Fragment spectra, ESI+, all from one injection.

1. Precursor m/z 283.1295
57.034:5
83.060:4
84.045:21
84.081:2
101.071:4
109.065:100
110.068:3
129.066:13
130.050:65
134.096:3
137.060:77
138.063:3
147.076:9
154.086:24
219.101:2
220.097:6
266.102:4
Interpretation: Level 3: related to the [M+H]+ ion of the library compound, CC=CC=CC(=O)NC(CCC(N)=O)C(=O)O, with +C2H2O (+42.0106 Da). That gives C13H18N2O5 ([M+H]+). The scaffold is a hypothesis. Elutes at 134 s.
Peaks: 57.034 = C3H5O+; 83.060 = C4H7N2+; 84.045 = C4H6NO+; 101.071 = C4H9N2O+; 109.065 = C7H9O+; 129.066 = C5H9N2O2+; 130.050 = C5H8NO3+; 137.060 = C8H9O2+; 147.076 = C5H11N2O3+; 154.086 = C8H12NO2+; 266.102 = C13H16NO5+ (NH3 lost)

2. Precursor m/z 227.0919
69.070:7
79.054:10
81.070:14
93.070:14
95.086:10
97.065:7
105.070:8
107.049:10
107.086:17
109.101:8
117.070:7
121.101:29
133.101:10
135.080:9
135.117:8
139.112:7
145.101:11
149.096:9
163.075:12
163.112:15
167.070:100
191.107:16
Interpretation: Composition C11H15O5+; not identified further. Elutes at 141 s.
Peaks: 69.070 = C5H9+; 79.054 = C6H7+; 81.070 = C6H9+; 93.070 = C7H9+; 95.086 = C7H11+; 97.065 = C6H9O+; 105.070 = C8H9+; 107.049 = C7H7O+; 107.086 = C8H11+; 109.101 = C8H13+; 117.070 = C9H9+; 121.101 = C9H13+; 135.080 = C9H11O+ (C2H4O4 lost); 139.112 = C9H15O+ (C2O4 lost); 149.096 = C10H13O+ (CH2O4 lost); 163.075 = C10H11O2+ (CH2O2 + H2O lost); 167.070 = C9H11O3+ (C2H4O2 lost)

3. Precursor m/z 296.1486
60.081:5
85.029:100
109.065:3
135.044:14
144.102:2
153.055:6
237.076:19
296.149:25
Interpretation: Composition C15H22NO5+; not identified further. Elutes at 130 s.
Peaks: 60.081 = C3H10N+; 85.029 = C4H5O2+; 135.044 = C8H7O2+; 153.055 = C8H9O3+; 237.076 = C12H13O5+ (C3H9N lost); 296.149 = C15H22NO5+ (precursor)

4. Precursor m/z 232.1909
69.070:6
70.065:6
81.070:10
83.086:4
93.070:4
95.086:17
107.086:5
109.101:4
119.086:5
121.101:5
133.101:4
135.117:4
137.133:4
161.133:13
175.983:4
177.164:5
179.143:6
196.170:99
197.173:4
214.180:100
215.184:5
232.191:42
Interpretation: Ion C12H26NO3+, likely [M+H]+ of C12H25NO3; structure open. Elutes at 142 s.
Peaks: 69.070 = C5H9+; 70.065 = C4H8N+; 81.070 = C6H9+; 83.086 = C6H11+; 95.086 = C7H11+; 107.086 = C8H11+; 119.086 = C9H11+; 121.101 = C9H13+; 133.101 = C10H13+ (C2H13NO3 lost); 135.117 = C10H15+ (C2H11NO3 lost); 161.133 = C12H17+ (H9NO3 lost); 179.143 = C12H19O+ (2 H2O + NH3 lost); 196.170 = C12H22NO+ (2 H2O lost); 214.180 = C12H24NO2+ (H2O lost); 232.191 = C12H26NO3+ (precursor)

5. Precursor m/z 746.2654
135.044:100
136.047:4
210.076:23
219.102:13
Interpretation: No confident match or formula. Elutes at 124 s.

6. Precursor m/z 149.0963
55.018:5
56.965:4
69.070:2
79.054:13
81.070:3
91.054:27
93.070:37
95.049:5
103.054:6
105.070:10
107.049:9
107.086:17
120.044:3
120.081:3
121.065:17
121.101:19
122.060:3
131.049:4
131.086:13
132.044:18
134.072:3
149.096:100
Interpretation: Composition C10H13O+; not identified further. Elutes at 137 s.
Peaks: 55.018 = C3H3O+ (C7H10 lost); 69.070 = C5H9+ (C5H4O lost); 79.054 = C6H7+ (C4H6O lost); 81.070 = C6H9+ (C4H4O lost); 91.054 = C7H7+ (C3H6O lost); 93.070 = C7H9+ (C3H4O lost); 95.049 = C6H7O+ (C4H6 lost); 103.054 = C8H7+ (C2H6O lost); 105.070 = C8H9+ (C2H4O lost); 107.049 = C7H7O+ (C3H6 lost); 107.086 = C8H11+ (C2H2O lost); 121.065 = C8H9O+ (C2H4 lost); 121.101 = C9H13+ (CO lost); 131.086 = C10H11+ (H2O lost); 149.096 = C10H13O+ (precursor)

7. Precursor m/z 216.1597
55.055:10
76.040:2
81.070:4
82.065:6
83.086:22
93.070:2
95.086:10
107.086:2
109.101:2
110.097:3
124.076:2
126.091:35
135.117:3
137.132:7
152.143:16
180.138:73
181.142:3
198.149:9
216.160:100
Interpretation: Composition C11H22NO3+; not identified further. Elutes at 132 s.
Peaks: 55.055 = C4H7+; 81.070 = C6H9+; 82.065 = C5H8N+; 83.086 = C6H11+; 95.086 = C7H11+; 126.091 = C7H12NO+ (C4H10O2 lost); 137.132 = C10H17+ (CH5NO3 lost); 152.143 = C10H18N+ (CH2O2 + H2O lost); 180.138 = C11H18NO+ (2 H2O lost); 198.149 = C11H20NO2+ (H2O lost); 216.160 = C11H22NO3+ (precursor)

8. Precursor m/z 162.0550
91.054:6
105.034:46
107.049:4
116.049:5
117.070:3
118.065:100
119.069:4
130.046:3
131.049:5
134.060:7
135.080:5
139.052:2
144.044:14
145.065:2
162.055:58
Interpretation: Composition C9H8NO2+; not identified further. Elutes at 127 s.
Peaks: 91.054 = C7H7+ (C2HNO2 lost); 105.034 = C7H5O+ (C2H3NO lost); 107.049 = C7H7O+ (C2HNO lost); 116.049 = C8H6N+ (CH2O2 lost); 118.065 = C8H8N+ (CO2 lost); 134.060 = C8H8NO+ (CO lost); 144.044 = C9H6NO+ (H2O lost); 162.055 = C9H8NO2+ (precursor)

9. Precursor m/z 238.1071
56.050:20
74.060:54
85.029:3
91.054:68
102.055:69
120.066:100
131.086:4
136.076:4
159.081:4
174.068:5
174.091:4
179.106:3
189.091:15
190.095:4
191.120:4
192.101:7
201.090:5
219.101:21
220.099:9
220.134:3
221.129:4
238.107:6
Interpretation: C12H15NO4, [M+H]+, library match (level 2). SMILES CC(O)C(NC(=O)Cc1ccccc1)C(=O)O. Elutes at 124 s.
Peaks: 56.050 = C3H6N+; 74.060 = C3H8NO+; 91.054 = C7H7+ benzyl/tropylium; 102.055 = C4H8NO2+; 120.066 = C4H10NO3+ from *NC(C(=O)O)C(C)O; 174.091 = C11H12NO+ (CH2O2 + H2O lost); 192.101 = C11H14NO2+ (CH2O2 lost); 238.107 = C12H16NO4+ (precursor)

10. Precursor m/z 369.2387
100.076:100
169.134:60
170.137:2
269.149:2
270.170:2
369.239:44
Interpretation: Ion formula probably C19H33N2O5+. Elutes at 142 s.
Peaks: 100.076 = C5H10NO+; 169.134 = C9H17N2O+; 369.239 = C19H33N2O5+ (precursor)

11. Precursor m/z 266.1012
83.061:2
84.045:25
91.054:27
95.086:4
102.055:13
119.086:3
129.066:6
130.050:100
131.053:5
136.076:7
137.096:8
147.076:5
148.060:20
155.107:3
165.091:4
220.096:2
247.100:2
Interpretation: Tentative: N-Phenylacetylglutamic acid (C13H15NO5, [M+H]+), O=C(O)CCC(NC(=O)Cc1ccccc1)C(=O)O, or a close isomer. Compound class: Carboxylic acids and derivatives. Elutes at 130 s.
Peaks: 84.045 = C4H6NO+; 91.054 = C7H7+; 102.055 = C4H8NO2+; 130.050 = C5H8NO3+; 148.060 = C5H10NO4+

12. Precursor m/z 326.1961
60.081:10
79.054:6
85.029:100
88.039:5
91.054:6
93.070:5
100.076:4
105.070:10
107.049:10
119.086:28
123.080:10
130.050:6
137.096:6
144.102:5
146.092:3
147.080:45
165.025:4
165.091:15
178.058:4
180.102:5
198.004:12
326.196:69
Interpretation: Fragments are those of a acylcarnitine. Mass fits CAR 10:3;O, C17H27NO5, as [M+H]+. Elutes at 130 s.
Peaks: 60.081 = C3H10N+; 79.054 = C6H7+; 85.029 = C4H5O2+; 88.039 = C3H6NO2+; 91.054 = C7H7+; 93.070 = C7H9+; 105.070 = C8H9+; 107.049 = C7H7O+; 119.086 = C9H11+; 123.080 = C8H11O+; 130.050 = C5H8NO3+; 137.096 = C9H13O+; 144.102 = C7H14NO2+; 147.080 = C10H11O+; 165.091 = C10H13O2+; 180.102 = C10H14NO2+; 326.196 = C17H28NO5+ (precursor)

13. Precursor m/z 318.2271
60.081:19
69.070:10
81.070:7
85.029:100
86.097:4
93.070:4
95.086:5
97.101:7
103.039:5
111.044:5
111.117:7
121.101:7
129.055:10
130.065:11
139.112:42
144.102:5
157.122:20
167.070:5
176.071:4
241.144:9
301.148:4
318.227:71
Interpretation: Fragments are those of a acylcarnitine. Mass fits CAR 9:0;O, C16H31NO5, as [M+H]+. Only the carbons, unsaturation and extra oxygens of the chain are known. Elutes at 140 s.
Peaks: 60.081 = C3H10N+; 69.070 = C5H9+; 81.070 = C6H9+; 85.029 = C4H5O2+; 86.097 = C5H12N+; 93.070 = C7H9+; 95.086 = C7H11+; 97.101 = C7H13+; 103.039 = C4H7O3+; 111.044 = C6H7O2+; 111.117 = C8H15+; 121.101 = C9H13+; 129.055 = C6H9O3+; 130.065 = C9H8N+; 139.112 = C9H15O+; 144.102 = C7H14NO2+; 157.122 = C9H17O2+; 167.070 = C9H11O3+; 241.144 = C13H21O4+ (C3H11NO lost); 318.227 = C16H32NO5+ (precursor)

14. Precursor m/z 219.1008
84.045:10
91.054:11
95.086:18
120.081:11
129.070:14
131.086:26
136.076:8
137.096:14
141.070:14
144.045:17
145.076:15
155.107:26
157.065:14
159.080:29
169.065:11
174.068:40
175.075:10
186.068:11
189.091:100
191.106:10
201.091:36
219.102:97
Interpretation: Precursor ion composition C13H15O3+; no structure assigned. Elutes at 128 s.
Peaks: 91.054 = C7H7+; 95.086 = C7H11+; 129.070 = C10H9+ (C3H6O3 lost); 131.086 = C10H11+ (C3H4O3 lost); 137.096 = C9H13O+ (C4H2O2 lost); 141.070 = C11H9+ (C2H6O3 lost); 157.065 = C11H9O+ (C2H6O2 lost); 159.080 = C11H11O+ (C2H4O2 lost); 169.065 = C12H9O+ (CH6O2 lost); 174.068 = C11H10O2+•; 175.075 = C11H11O2+ (C2H4O lost); 186.068 = C12H10O2+•; 189.091 = C12H13O2+ (CH2O lost); 191.106 = C12H15O2+ (CO lost); 201.091 = C13H13O2+ (H2O lost); 219.102 = C13H15O3+ (precursor)

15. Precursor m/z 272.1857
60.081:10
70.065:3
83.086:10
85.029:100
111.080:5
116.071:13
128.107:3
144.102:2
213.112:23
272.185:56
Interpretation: Fragments are those of a acylcarnitine. Mass fits CAR 7:1, C14H25NO4, as [M+H]+. Elutes at 140 s.
Peaks: 60.081 = C3H10N+; 83.086 = C6H11+; 85.029 = C4H5O2+; 111.080 = C7H11O+; 116.071 = C5H10NO2+; 213.112 = C11H17O4+ (C3H9N lost); 272.185 = C14H26NO4+ (precursor)

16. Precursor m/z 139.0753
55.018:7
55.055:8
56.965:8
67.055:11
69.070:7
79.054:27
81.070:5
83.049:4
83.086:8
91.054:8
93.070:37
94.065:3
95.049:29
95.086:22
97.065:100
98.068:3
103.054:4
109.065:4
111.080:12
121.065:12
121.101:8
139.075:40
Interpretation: Composition C8H11O2+; not identified further. Elutes at 129 s.
Peaks: 55.018 = C3H3O+ (C5H8O lost); 55.055 = C4H7+ (C4H4O2 lost); 67.055 = C5H7+ (C3H4O2 lost); 69.070 = C5H9+ (C3H2O2 lost); 79.054 = C6H7+ (C2H4O2 lost); 81.070 = C6H9+ (C2H2O2 lost); 83.049 = C5H7O+ (C3H4O lost); 83.086 = C6H11+ (C2O2 lost); 91.054 = C7H7+ (CH4O2 lost); 93.070 = C7H9+ (CH2O2 lost); 95.049 = C6H7O+ (C2H4O lost); 95.086 = C7H11+ (CO2 lost); 97.065 = C6H9O+ (C2H2O lost); 111.080 = C7H11O+ (CO lost); 121.065 = C8H9O+ (H2O lost); 139.075 = C8H11O2+ (precursor)

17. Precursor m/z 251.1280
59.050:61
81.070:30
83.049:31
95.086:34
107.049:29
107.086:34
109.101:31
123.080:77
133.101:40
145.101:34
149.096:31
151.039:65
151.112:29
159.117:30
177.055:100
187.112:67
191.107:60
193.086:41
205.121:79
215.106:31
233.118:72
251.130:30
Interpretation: Ion C14H19O4+, likely [M+H]+ of C14H18O4; structure open. Elutes at 141 s.
Peaks: 59.050 = C3H7O+; 81.070 = C6H9+; 83.049 = C5H7O+; 95.086 = C7H11+; 107.049 = C7H7O+; 107.086 = C8H11+; 109.101 = C8H13+; 123.080 = C8H11O+; 133.101 = C10H13+; 145.101 = C11H13+; 149.096 = C10H13O+; 151.039 = C8H7O3+; 151.112 = C10H15O+; 159.117 = C12H15+ (C2H4O4 lost); 177.055 = C10H9O3+ (C4H10O lost); 187.112 = C13H15O+ (CH2O2 + H2O lost); 191.107 = C12H15O2+ (C2H4O2 lost); 193.086 = C11H13O3+ (C3H6O lost); 205.121 = C13H17O2+ (CH2O2 lost); 215.106 = C14H15O2+ (2 H2O lost); 233.118 = C14H17O3+ (H2O lost); 251.130 = C14H19O4+ (precursor)

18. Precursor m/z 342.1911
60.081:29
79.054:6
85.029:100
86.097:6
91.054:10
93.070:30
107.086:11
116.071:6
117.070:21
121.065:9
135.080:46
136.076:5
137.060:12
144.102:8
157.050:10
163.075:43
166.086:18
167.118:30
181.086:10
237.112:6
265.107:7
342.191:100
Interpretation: Fragments are those of a acylcarnitine. Mass fits CAR 10:3;O2, C17H27NO6, as [M+H]+. Elutes at 140 s.
Peaks: 60.081 = C3H10N+; 79.054 = C6H7+; 85.029 = C4H5O2+; 86.097 = C5H12N+; 91.054 = C7H7+; 93.070 = C7H9+; 107.086 = C8H11+; 116.071 = C5H10NO2+; 117.070 = C9H9+; 121.065 = C8H9O+; 135.080 = C9H11O+; 136.076 = C8H10NO+; 137.060 = C8H9O2+; 144.102 = C7H14NO2+; 157.050 = C7H9O4+; 163.075 = C10H11O2+; 166.086 = C9H12NO2+; 181.086 = C10H13O3+; 237.112 = C13H17O4+; 265.107 = C14H17O5+ (C3H11NO lost); 342.191 = C17H28NO6+ (precursor)

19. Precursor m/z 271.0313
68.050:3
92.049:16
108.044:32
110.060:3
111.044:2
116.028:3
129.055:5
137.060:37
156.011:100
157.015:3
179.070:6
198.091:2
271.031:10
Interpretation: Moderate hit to sulfamethizole, s1c(C)nnc1NS(=O)(=O)c1ccc(N)cc1; C9H10N4O2S2 as [M+H]+. The formula is firmer than the structure. (Benzenoids / Benzene and substituted derivatives). Elutes at 124 s.
Peaks: 92.049 = C6H6N+; 108.044 = C6H6NO+; 110.060 = C6H8NO+; 116.028 = C3H6N3S+; 156.011 = C6H6NO2S+; 271.031 = C9H11N4O2S2+ (precursor)

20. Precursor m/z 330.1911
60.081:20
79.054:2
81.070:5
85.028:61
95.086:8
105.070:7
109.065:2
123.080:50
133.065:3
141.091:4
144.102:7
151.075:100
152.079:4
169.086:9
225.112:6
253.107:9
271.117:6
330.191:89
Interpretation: Fragments are those of a acylcarnitine. Mass fits CAR 9:2;O2, C16H27NO6, as [M+H]+. Only the carbons, unsaturation and extra oxygens of the chain are known. Elutes at 126 s.
Peaks: 60.081 = C3H10N+; 81.070 = C6H9+; 85.028 = C4H5O2+; 95.086 = C7H11+; 105.070 = C8H9+; 123.080 = C8H11O+; 144.102 = C7H14NO2+; 151.075 = C9H11O2+; 169.086 = C9H13O3+; 225.112 = C12H17O4+; 253.107 = C13H17O5+ (C3H11NO lost); 271.117 = C13H19O6+ (C3H9N lost); 330.191 = C16H28NO6+ (precursor)

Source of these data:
Source: Homo sapiens
MS platform: Q Exactive
Extract: methanol
Material: urine
Clinical group: healthy
Method: C18 positive ESI, Q Exactive
Data set: Amerindians UrbanizationGradient
Repository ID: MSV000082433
